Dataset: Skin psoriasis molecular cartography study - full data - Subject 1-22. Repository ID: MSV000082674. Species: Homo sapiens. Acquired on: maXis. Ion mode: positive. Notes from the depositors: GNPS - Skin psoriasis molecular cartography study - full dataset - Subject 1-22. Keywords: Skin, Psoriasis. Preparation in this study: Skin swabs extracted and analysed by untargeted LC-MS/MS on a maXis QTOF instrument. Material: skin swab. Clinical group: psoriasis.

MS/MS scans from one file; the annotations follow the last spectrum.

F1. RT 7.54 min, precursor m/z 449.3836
strong (>30%): 133.0847 239.1494 [C10H23O6+] 449.3794 [C25H53O6+ precursor]
medium (5-30%): 89.0588 111.1169 [C8H15+] 171.1229 177.1114 283.2628 327.2405 344.3230 429.3771
weak (<5%): 113.1308 117.0939 123.1210 161.1363 195.1306 196.1288 199.0754 210.1826 211.2390 212.2343 225.8697 240.1584 247.1944 247.2493 255.1634 255.2642 299.2874 346.0243 353.3022 [C22H41O3+ loss of C3H12O3] 374.2090 406.3777 409.0424 412.3452 431.0972 447.2854
F2. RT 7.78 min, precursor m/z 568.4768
strong (>30%): 551.4507 [C30H63O8+ loss of NH3] 568.4769 [C30H66NO8+ precursor]
medium (5-30%): 133.0883 177.1152 [C11H15NO+•] 239.1510 [C13H21NO3+•] 313.3127 327.2002 [C14H31O8+] 552.4569
weak (<5%): 85.0985 89.0610 90.0614 91.0680 97.0981 103.0777 113.1310 125.1256 131.0734 137.0614 143.1079 153.1640 [C11H21+] 178.1111 195.1258 221.1436 225.2499 267.1779 291.1710 295.0741 309.1933 311.2864 314.3169 328.2238 337.2056 347.2056 351.2623 533.4447 [C30H61O7+ loss of H2O + NH3] 553.4523
F3. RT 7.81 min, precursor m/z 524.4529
strong (>30%): 507.4267 [C28H59O7+ loss of NH3] 524.4532 [C28H62NO7+ precursor]
medium (5-30%): 89.0599 133.0862 135.0996 151.0134 177.1142 239.1517 283.1775 313.3045 314.3175 335.2194 351.1998 357.3188 467.3620 508.4295 509.4289
weak (<5%): 151.1130 178.1077 [C7H16NO4+] 222.1423 225.2483 265.1581 311.2975 504.2283 507.3536 509.4641 522.3428
F4. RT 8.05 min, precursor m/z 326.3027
strong (>30%): 267.2693 [C18H35O+ loss of C2H5NO] 285.2795 [C18H37O2+ loss of C2H3N] 286.2849
medium (5-30%): 95.0838 109.0622 121.1051 137.1361 159.1387 [C9H19O2+] 215.1989 [C13H27O2+] 249.2594 [C18H33+ loss of C2H7NO2] 268.2750 280.0444 286.2464 287.1729 303.2894
weak (<5%): 302.1842 304.2917 326.3057 [C20H40NO2+ precursor]
F5. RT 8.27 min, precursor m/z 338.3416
strong (>30%): 338.3422 [C22H44NO+ precursor]
medium (5-30%): 321.3144 [C22H41O+ loss of NH3]
weak (<5%): 95.0885 97.0667 97.1032 100.0735 101.0992 107.0857 [C8H11+] 109.0984 111.0807 [C7H11O+] 111.1161 [C8H15+] 114.0889 121.1014 [C9H13+] 125.0961 [C8H13O+] 125.1318 [C9H17+] 128.1074 [C7H14NO+] 135.1174 [C10H15+] 136.1194 137.1332 [C10H17+] 142.1268 153.1228 165.1661 177.1647 [C13H21+] 195.1681 198.1858 [C12H24NO+] 199.1998 209.2152 221.2252 [C16H29+] 222.2259 240.2324 [C15H30NO+ loss of C7H14] 252.2439 265.2596 268.2661 279.3070 303.3079 322.3179

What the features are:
F1 (449.3836): Likely formula C25H52O6 ([M+H]+, ion C25H53O6+). Likely class: Organooxygen compounds.
Chance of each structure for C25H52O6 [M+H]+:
  0.38 CCCCCCCCCCCCCCCOCCOCCOCCOCCOCCO
  0.07 CCCCCCCCCCOCCOCCOCCOCCOCCOCCCCC
  0.06 CCCCCCCCOCCOCCOCCOCCOCCOCCCCCCC
  0.49 other
F2 (568.4768): The ion is C30H66NO8+. Likely class: Organooxygen compounds.
F3 (524.4529): Likely formula C28H58O7 ([M+NH4]+, ion C28H62NO7+). Likely class: Organooxygen compounds.
Chance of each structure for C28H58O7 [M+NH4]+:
  0.52 CCCCCCCCCCCCCCCCOCCOCCOCCOCCOCCOCCO
  0.48 other
F4 (326.3027): The ion is C20H40NO2+.
F5 (338.3416): Likely formula C22H43NO ([M+H]+, ion C22H44NO+). Likely class: Fatty Acyls.
